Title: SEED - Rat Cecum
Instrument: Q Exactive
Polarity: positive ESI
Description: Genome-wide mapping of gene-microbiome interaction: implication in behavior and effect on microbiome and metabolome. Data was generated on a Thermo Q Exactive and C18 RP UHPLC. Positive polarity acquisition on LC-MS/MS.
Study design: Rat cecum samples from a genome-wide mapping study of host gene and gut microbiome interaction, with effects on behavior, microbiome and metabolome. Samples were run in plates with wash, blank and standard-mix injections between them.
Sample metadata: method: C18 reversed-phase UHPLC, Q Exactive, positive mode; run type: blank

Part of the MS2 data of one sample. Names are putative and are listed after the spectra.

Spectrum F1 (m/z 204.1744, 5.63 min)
strong (>30%): 204.174 [C14H22N+ precursor]
medium (5-30%): 162.128 [C11H16N+]
weak (<5%): 50.075 97.127 111.024 134.096 [C9H12N+]
Spectrum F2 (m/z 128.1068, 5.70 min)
strong (>30%): 128.107 [C7H14NO+ precursor]
medium (5-30%): 69.070 [C5H9+] 70.065 [C4H8N+]
weak (<5%): 55.055 [C4H7+] 58.066 [C3H8N+] 59.061 88.076 [C4H10NO+] 111.092
Spectrum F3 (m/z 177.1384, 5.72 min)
strong (>30%): 134.096 [C9H12N+] 177.138 [C11H17N2+ precursor]
medium (5-30%): 135.099
weak (<5%): 119.049 136.112 160.112 [C11H14N+]
Spectrum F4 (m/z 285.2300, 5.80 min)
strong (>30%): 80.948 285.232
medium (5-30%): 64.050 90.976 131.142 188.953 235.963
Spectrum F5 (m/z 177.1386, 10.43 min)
strong (>30%): 134.096 [C9H12N+] 177.138 [C11H17N2+ precursor]
medium (5-30%): 70.942 119.049 153.937 154.974
weak (<5%): 58.065 [C3H8N+] 88.952 91.054 [C7H7+] 107.086 [C8H11+] 111.968 121.101 [C9H13+] 129.979 135.927
Spectrum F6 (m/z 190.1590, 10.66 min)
strong (>30%): 148.112 [C10H14N+] 190.159 [C13H20N+ precursor]
medium (5-30%): 149.023
weak (<5%): 69.929 84.954 134.096 174.115 174.128 [C12H16N+]
Spectrum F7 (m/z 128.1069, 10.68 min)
strong (>30%): 128.107 [C7H14NO+ precursor]
medium (5-30%): 69.070 [C5H9+] 70.065 [C4H8N+]
weak (<5%): 55.055 55.935 58.066 [C3H8N+] 59.931 71.061 71.068 87.019 88.076 [C4H10NO+] 111.092 118.967
Spectrum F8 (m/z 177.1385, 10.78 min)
strong (>30%): 177.138 [C11H17N2+ precursor]
medium (5-30%): 134.096 [C9H12N+]
weak (<5%): 135.100 138.047 168.870
Spectrum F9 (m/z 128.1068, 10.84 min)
strong (>30%): 128.107 [C7H14NO+ precursor]
medium (5-30%): 69.070 [C5H9+] 70.066 [C4H8N+]
weak (<5%): 55.055 [C4H7+] 59.931 62.091 111.092 118.967
Spectrum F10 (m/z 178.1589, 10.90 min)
strong (>30%): 178.159 [C12H20N+ precursor]
medium (5-30%): 134.096 [C9H12N+]
weak (<5%): 55.074 65.074 155.974
Spectrum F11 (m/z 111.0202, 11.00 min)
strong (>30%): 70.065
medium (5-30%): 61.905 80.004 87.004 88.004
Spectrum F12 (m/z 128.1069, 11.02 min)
strong (>30%): 128.107 [C7H14NO+ precursor]
medium (5-30%): 69.070 [C5H9+] 70.065 [C4H8N+]
weak (<5%): 59.931 111.092 118.968
Spectrum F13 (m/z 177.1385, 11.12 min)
strong (>30%): 134.096 [C9H12N+] 177.138 [C11H17N2+ precursor]
medium (5-30%): 153.936
weak (<5%): 107.875 116.055 136.111 [C9H14N+] 160.112
Spectrum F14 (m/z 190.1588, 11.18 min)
strong (>30%): 190.159 [C13H20N+ precursor]
medium (5-30%): 148.112 [C10H14N+]
weak (<5%): 79.086 82.962 149.024 159.177 162.107
Spectrum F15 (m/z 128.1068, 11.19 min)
strong (>30%): 128.107 [C7H14NO+ precursor]
medium (5-30%): 69.070 [C5H9+] 70.065 [C4H8N+]
weak (<5%): 59.931 66.092 118.967
Spectrum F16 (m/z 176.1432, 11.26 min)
strong (>30%): 176.143 [C12H18N+ precursor]
medium (5-30%): 134.096 [C9H12N+]
weak (<5%): 64.975 72.907 135.926 153.937
Spectrum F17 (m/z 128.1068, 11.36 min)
strong (>30%): 128.107 [C7H14NO+ precursor]
medium (5-30%): 69.070 [C5H9+] 70.066 [C4H8N+]
weak (<5%): 50.955 68.939 83.111 111.092
Spectrum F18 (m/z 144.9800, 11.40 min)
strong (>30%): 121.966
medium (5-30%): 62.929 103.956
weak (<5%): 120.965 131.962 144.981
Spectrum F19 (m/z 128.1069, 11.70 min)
strong (>30%): 128.107 [C7H14NO+ precursor]
medium (5-30%): 69.070 [C5H9+] 70.066 [C4H8N+]
weak (<5%): 59.931 68.079 99.962 118.967

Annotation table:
F1 (204.1744): Ion formula C14H22N+; adduct and structure open.
F2 (128.1068): Ion formula C7H14NO+; adduct and structure open.
F3 (177.1384): C11H17N2+; most likely C11H16N2 as [M+H]+. No structure assigned.
Candidates for C11H16N2 [M+H]+, with the chance of each: 1-(3-Methylphenyl)piperazine, Cc1cccc(N2CCNCC2)c1, p=0.10; 1-(4-methylphenyl)piperazine, Cc1ccc(N2CCNCC2)cc1, p=0.05; Ortho-Methylphenylpiperazine, Cc1ccccc1N1CCNCC1, p=0.03; 1-methyl-3-phenylpiperazine, CN1CCNC(c2ccccc2)C1, p=0.03; other, p=0.79
F4 (285.2300): No confident match or formula.
F5 (177.1386): Ion formula C11H17N2+; adduct and structure open. Another ion of the same compound would help confirm this.
F6 (190.1590): Ion formula C13H20N+; adduct and structure open.
F7 (128.1069): Ion formula C7H14NO+; adduct and structure open.
F8 (177.1385): C11H17N2+; most likely C11H16N2 as [M+H]+. No structure assigned.
Candidates for C11H16N2 [M+H]+, with the chance of each: 1-(3-Methylphenyl)piperazine, Cc1cccc(N2CCNCC2)c1, p=0.15; other, p=0.85
F9 (128.1068): Ion formula C7H14NO+; adduct and structure open.
F10 (178.1589): C12H20N+; most likely C12H19N as [M+H]+. No structure assigned.
F11 (111.0202): Not annotated.
F12 (128.1069): Ion formula C7H14NO+; adduct and structure open.
F13 (177.1385): C11H17N2+; most likely C11H16N2 as [M+H]+. No structure assigned.
Candidates for C11H16N2 [M+H]+, with the chance of each: 1-(3-Methylphenyl)piperazine, Cc1cccc(N2CCNCC2)c1, p=0.10; 1-(4-methylphenyl)piperazine, Cc1ccc(N2CCNCC2)cc1, p=0.05; Ortho-Methylphenylpiperazine, Cc1ccccc1N1CCNCC1, p=0.03; 1-methyl-3-phenylpiperazine, CN1CCNC(c2ccccc2)C1, p=0.03; other, p=0.79
F14 (190.1588): Ion formula C13H20N+; adduct and structure open.
F15 (128.1068): Ion formula C7H14NO+; adduct and structure open.
F16 (176.1432): Ion formula C12H18N+; adduct and structure open.
F17 (128.1068): Ion formula C7H14NO+; adduct and structure open.
F18 (144.9800): Unassigned.
F19 (128.1069): Ion formula C7H14NO+; adduct and structure open.
